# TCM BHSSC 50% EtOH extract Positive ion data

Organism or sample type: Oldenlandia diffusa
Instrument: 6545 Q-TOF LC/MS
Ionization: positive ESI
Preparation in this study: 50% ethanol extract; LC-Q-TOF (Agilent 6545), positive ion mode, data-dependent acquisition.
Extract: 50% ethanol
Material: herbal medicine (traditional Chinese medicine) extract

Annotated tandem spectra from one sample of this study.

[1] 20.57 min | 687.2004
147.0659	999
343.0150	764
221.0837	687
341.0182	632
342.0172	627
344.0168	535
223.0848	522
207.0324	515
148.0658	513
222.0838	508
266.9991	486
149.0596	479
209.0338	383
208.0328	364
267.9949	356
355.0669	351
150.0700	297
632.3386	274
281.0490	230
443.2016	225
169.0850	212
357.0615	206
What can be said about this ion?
Unassigned.

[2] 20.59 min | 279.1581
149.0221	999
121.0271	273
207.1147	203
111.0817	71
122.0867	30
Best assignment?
Ion C16H23O4+, likely [M+H]+ of C16H22O4; structure open. Class: Benzene and substituted derivatives. Estimated probability 0.93.
Possible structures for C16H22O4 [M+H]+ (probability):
Dibutyl phthalate, CCCCOC(=O)c1ccccc1C(=O)OCCCC: 32%
Diisobutyl phthalate, CC(C)COC(=O)c1ccccc1C(=O)OCC(C)C: 7%
something else: 61%
Assigned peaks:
207.1147 = C16H15+
149.0221 = C8H5O3+
121.0271 = C7H5O2+

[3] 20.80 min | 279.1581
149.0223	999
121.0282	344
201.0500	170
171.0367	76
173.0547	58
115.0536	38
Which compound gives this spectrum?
Ion C16H23O4+, likely [M+H]+ of C16H22O4; structure open. Class: Benzene and substituted derivatives. Estimated probability 0.96.
Possible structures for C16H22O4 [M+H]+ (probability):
Dibutyl phthalate, CCCCOC(=O)c1ccccc1C(=O)OCCCC: 48%
Diisobutyl phthalate, CC(C)COC(=O)c1ccccc1C(=O)OCC(C)C: 8%
Butyl isobutyl phthalate, CCCCOC(=O)c1ccccc1C(=O)OCC(C)C: 4%
something else: 40%
Assigned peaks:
149.0223 = C8H5O3+
121.0282 = C7H5O2+

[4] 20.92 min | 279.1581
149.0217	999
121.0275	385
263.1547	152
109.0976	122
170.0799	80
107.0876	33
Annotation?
Ion C16H23O4+, likely [M+H]+ of C16H22O4; structure open. Estimated probability 0.96.
Possible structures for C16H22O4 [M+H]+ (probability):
Dibutyl phthalate, CCCCOC(=O)c1ccccc1C(=O)OCCCC: 47%
Diisobutyl phthalate, CC(C)COC(=O)c1ccccc1C(=O)OCC(C)C: 7%
something else: 46%
Assigned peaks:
149.0217 = C8H5O3+
121.0275 = C7H5O2+

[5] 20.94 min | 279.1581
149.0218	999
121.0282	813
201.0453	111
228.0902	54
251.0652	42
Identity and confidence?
Ion C16H23O4+, likely [M+H]+ of C16H22O4; structure open. Estimated probability 0.91.
Possible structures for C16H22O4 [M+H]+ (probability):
Dibutyl phthalate, CCCCOC(=O)c1ccccc1C(=O)OCCCC: 30%
Diisobutyl phthalate, CC(C)COC(=O)c1ccccc1C(=O)OCC(C)C: 11%
something else: 59%
Assigned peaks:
149.0218 = C8H5O3+
121.0282 = C7H5O2+

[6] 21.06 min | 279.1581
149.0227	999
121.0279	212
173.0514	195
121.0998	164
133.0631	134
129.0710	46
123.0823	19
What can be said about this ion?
Ion C16H23O4+, likely [M+H]+ of C16H22O4; structure open. Class: Benzene and substituted derivatives. Estimated probability 0.96.
Possible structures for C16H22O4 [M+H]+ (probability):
Dibutyl phthalate, CCCCOC(=O)c1ccccc1C(=O)OCCCC: 47%
Diisobutyl phthalate, CC(C)COC(=O)c1ccccc1C(=O)OCC(C)C: 5%
something else: 48%
Assigned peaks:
149.0227 = C8H5O3+
133.0631 = C9H9O+
121.0279 = C7H5O2+

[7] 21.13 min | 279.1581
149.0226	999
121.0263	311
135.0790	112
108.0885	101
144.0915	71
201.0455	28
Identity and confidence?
Ion C16H23O4+, likely [M+H]+ of C16H22O4; structure open. Class: Benzene and substituted derivatives. Estimated probability 0.96.
Possible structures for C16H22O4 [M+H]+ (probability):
Dibutyl phthalate, CCCCOC(=O)c1ccccc1C(=O)OCCCC: 47%
Diisobutyl phthalate, CC(C)COC(=O)c1ccccc1C(=O)OCC(C)C: 8%
Octyl hydrogen phthalate, CCCCCCCCOC(=O)c1ccccc1C(=O)O: 3%
Butyl isobutyl phthalate, CCCCOC(=O)c1ccccc1C(=O)OCC(C)C: 3%
something else: 39%
Assigned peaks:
149.0226 = C8H5O3+
135.0790 = C9H11O+

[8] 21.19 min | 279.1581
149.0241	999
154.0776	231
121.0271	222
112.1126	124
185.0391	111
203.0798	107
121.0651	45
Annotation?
Ion C16H23O4+, likely [M+H]+ of C16H22O4; structure open. Class: Benzene and substituted derivatives. Estimated probability 0.96.
Possible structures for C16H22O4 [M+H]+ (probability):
Dibutyl phthalate, CCCCOC(=O)c1ccccc1C(=O)OCCCC: 47%
Diisobutyl phthalate, CC(C)COC(=O)c1ccccc1C(=O)OCC(C)C: 6%
something else: 47%
Assigned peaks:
149.0241 = C8H5O3+
121.0651 = C8H9O+
121.0271 = C7H5O2+

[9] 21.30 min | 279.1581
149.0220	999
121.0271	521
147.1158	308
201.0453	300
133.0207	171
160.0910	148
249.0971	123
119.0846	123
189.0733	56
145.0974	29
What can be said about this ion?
Ion C16H23O4+, likely [M+H]+ of C16H22O4; structure open. Estimated probability 0.95.
Possible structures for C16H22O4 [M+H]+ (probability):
Dibutyl phthalate, CCCCOC(=O)c1ccccc1C(=O)OCCCC: 47%
Diisobutyl phthalate, CC(C)COC(=O)c1ccccc1C(=O)OCC(C)C: 4%
something else: 49%
Assigned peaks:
149.0220 = C8H5O3+
147.1158 = C11H15+
121.0271 = C7H5O2+
119.0846 = C9H11+

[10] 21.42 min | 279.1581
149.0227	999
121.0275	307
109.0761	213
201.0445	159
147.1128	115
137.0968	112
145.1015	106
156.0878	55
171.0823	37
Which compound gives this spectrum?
Ion C16H23O4+, likely [M+H]+ of C16H22O4; structure open. Class: Benzene and substituted derivatives. Estimated probability 0.98.
Possible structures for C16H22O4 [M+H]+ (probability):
Dibutyl phthalate, CCCCOC(=O)c1ccccc1C(=O)OCCCC: 47%
Diisobutyl phthalate, CC(C)COC(=O)c1ccccc1C(=O)OCC(C)C: 5%
something else: 48%
Assigned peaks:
149.0227 = C8H5O3+
145.1015 = C11H13+
137.0968 = C9H13O+
121.0275 = C7H5O2+

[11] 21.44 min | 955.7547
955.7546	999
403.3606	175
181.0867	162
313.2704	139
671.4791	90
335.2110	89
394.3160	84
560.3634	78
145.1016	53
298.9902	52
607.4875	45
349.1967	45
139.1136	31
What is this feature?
No confident match or formula.

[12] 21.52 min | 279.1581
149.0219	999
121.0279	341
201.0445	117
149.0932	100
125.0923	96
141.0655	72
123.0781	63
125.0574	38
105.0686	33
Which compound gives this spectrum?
Ion C16H23O4+, likely [M+H]+ of C16H22O4; structure open. Estimated probability 0.97.
Possible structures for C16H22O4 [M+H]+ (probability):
Dibutyl phthalate, CCCCOC(=O)c1ccccc1C(=O)OCCCC: 47%
Diisobutyl phthalate, CC(C)COC(=O)c1ccccc1C(=O)OCC(C)C: 7%
something else: 46%
Assigned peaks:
149.0219 = C8H5O3+
121.0279 = C7H5O2+
